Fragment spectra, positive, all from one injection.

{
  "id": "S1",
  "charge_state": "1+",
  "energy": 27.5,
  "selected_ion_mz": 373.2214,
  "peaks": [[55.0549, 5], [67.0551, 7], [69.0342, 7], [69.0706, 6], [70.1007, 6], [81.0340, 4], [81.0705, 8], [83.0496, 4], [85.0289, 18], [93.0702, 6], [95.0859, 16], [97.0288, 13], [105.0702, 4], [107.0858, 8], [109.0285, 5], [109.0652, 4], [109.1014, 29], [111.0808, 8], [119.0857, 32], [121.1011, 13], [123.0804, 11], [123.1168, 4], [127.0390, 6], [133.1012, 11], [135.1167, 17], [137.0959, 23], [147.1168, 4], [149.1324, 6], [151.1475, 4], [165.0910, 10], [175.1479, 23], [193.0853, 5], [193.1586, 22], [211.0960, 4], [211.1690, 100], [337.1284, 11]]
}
Ion C19H33O7+, likely [M+H]+ of C19H32O7; structure open. Likely class: Fatty Acyls.

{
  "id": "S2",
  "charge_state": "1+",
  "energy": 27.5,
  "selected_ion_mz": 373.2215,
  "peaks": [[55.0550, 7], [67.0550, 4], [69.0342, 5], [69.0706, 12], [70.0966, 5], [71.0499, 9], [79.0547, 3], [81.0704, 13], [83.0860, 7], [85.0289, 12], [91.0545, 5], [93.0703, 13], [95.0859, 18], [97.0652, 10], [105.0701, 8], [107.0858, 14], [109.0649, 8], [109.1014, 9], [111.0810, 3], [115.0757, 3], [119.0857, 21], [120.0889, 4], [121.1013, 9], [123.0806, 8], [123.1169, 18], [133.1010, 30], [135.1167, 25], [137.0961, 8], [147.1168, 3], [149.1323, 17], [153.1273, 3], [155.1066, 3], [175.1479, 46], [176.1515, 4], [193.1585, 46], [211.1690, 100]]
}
Ion C19H33O7+, likely [M+H]+ of C19H32O7; structure open. Likely class: Fatty Acyls.

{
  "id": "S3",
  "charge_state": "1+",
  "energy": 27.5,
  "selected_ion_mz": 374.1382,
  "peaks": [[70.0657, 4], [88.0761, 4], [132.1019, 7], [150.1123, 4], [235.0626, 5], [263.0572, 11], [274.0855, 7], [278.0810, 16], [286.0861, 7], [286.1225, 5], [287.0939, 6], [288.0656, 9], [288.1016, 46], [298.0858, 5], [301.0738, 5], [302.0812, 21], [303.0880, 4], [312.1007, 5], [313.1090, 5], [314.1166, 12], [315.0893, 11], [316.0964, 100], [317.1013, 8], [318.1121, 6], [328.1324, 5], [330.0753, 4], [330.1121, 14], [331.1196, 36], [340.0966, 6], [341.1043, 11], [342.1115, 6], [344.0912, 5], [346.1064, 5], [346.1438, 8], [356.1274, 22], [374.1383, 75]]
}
Ion formula probably C23H20NO4+.

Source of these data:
Species named by the depositors: Houttuynia cordata
Instrument: Q Exactive
Data set: Reference metabolome of Houttuynia cordata, several tissues, redundant spectra removed
